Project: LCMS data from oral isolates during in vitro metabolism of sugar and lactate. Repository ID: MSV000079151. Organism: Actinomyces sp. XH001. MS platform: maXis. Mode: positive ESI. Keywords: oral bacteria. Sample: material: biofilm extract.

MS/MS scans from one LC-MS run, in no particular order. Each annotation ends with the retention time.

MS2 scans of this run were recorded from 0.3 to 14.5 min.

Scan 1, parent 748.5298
120.965 16
135.002 17
164.011 19
167.976 34
184.074 21
206.100 28
217.107 34
235.098 33 C13H15O4+
627.552 14
691.411 14
744.845 21
746.505 14
746.849 40
748.524 100 C43H75NO7P+ (precursor)
Identity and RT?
Precursor ion composition C43H75NO7P+; no structure assigned. RT = 13.4 min

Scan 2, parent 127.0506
109.045 7
110.023 23 C5H4NO2+ (loss of NH3)
110.045 4
111.027 7
127.050 100 C5H7N2O2+ (precursor)
What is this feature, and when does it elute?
Likely formula C5H6N2O2 ([M+H]+, ion C5H7N2O2+). Confidence 0.92. RT = 0.4 min.
Chance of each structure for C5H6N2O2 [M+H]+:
  6-methyl-1H-pyrimidine-2,4-dione, Cc1cc(=O)[nH]c(=O)[nH]1 (35%)
  something else (65%)

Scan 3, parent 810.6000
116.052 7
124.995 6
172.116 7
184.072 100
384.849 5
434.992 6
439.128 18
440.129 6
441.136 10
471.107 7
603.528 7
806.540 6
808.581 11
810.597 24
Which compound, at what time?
Composition C44H86NNaO8P+; not identified further. Likely class: Glycerophospholipids. Another ion of the same compound would help confirm this. Confidence 0.97. RT = 12.1 min

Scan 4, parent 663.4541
150.129 11
383.136 18 C22H24O4P+
384.142 11
439.204 41 C26H32O4P+
440.208 21
495.266 81 C30H40O4P+
496.271 40
497.274 9
551.334 12
607.391 31 C38H56O4P+ (loss of C4H8)
622.025 11
660.529 11
661.507 11
663.454 100 C42H64O4P+ (precursor)
Which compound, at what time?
Likely formula C42H63O4P ([M+H]+, ion C42H64O4P+). Likely class: Organic phosphoric acids and derivatives. Confidence 0.82. RT = 13.1 min.
Chance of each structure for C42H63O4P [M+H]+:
  Tris(2,4-di-tert-butylphenyl)phosphate, CC(C)(C)c1ccc(OP(=O)(Oc2ccc(C(C)(C)C)cc2C(C)(C)C)Oc2ccc(C(C)(C)C)cc2C(C)(C)C)c(C(C)(C)C)c1 (31%)
  something else (69%)

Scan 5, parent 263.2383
99.079 7 C6H11O+
109.100 14 C8H13+
119.084 11 C9H11+
121.098 7
123.077 10
123.117 10 C9H15+
133.102 8 C10H13+
134.057 8
135.117 14 C10H15+
164.076 8
245.225 51 C18H29+ (loss of H2O)
246.226 8
261.129 41
263.236 100 C18H31O+ (precursor)
Annotation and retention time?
Composition C18H31O+; not identified further. Confidence 0.99. RT = 9.7 min

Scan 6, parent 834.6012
184.073 100 C5H15NO4P+
378.333 13 C24H44NO2+
475.320 18 C25H48O6P+
477.334 22 C25H50O6P+
479.337 13
480.361 13 C28H51NO3P+
481.337 14
725.562 12
830.563 12
831.511 15
831.569 18
832.589 22
832.688 13
834.592 19 C48H85NO8P+ (precursor)
Which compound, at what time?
Lipid: PC 40:6 (C48H84NO8P, [M+H]+). RT = 12.9 min

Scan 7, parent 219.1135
103.054 28 C8H7+
104.064 7
113.035 11 C4H5N2O2+
120.081 100 C8H10N+ (loss of C4H5NO2)
121.082 31
128.056 6
129.067 10 C5H9N2O2+ (loss of C7H6)
146.094 28
160.996 6
174.091 18 C11H12NO+ (loss of CH3NO)
188.023 7
191.117 32 C11H15N2O+ (loss of CO)
217.106 10
219.112 63
What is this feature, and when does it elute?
Likely formula C12H14N2O2 ([M+H]+, ion C12H15N2O2+). Likely class: Carboxylic acids and derivatives. Confidence 0.91. RT = 2.9 min.
Chance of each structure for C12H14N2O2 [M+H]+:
  Cyclo(L-Phe-Ala), CC1NC(=O)C(Cc2ccccc2)NC1=O (52%)
  something else (48%)

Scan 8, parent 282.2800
54.928 6
153.167 6
159.077 5
182.188 5 C12H24N+
189.015 5
195.127 6
200.113 5
200.200 78 C12H26NO+ (loss of C6H10)
201.203 18
215.873 5
235.218 6
267.213 5
278.690 7
282.278 100 C18H36NO+ (precursor)
Identity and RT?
Composition C18H36NO+; not identified further. Confidence 0.98. RT = 11.3 min

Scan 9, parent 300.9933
133.106 4
135.012 6
138.968 5
165.977 86 C7H4NS2+
166.985 13
167.977 4
173.130 3
233.917 3
243.219 4
267.008 5
268.007 4
269.019 6 C14H9N2S2+ (loss of S)
282.196 3
300.992 100 C14H9N2S3+ (precursor)
Which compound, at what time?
Likely formula C14H8N2S3 ([M+H]+, ion C14H9N2S3+). Confidence 0.91. RT = 9.7 min

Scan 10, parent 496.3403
100.995 9
124.998 7 C2H6O4P+
145.012 8
148.118 9
173.041 8
173.078 8
184.073 100
185.083 8
259.956 7
345.143 8
359.034 9
382.958 9
428.886 9
496.344 30 C24H51NO7P+ (precursor)
Which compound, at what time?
Composition C24H51NO7P+; not identified further. Likely class: Glycerophospholipids. Confidence 0.94. RT = 9.0 min

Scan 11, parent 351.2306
103.068 3
137.044 3
163.045 3
235.206 3 C16H27O+
257.102 3
264.267 4
274.180 3
309.221 33
309.310 3
334.314 3
335.293 3
343.285 3
349.182 15
351.228 100 C22H32NaO2+ (precursor)
Identity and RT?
Composition C22H32NaO2+; not identified further. Another ion of the same compound would help confirm this. Confidence 0.98. RT = 11.6 min
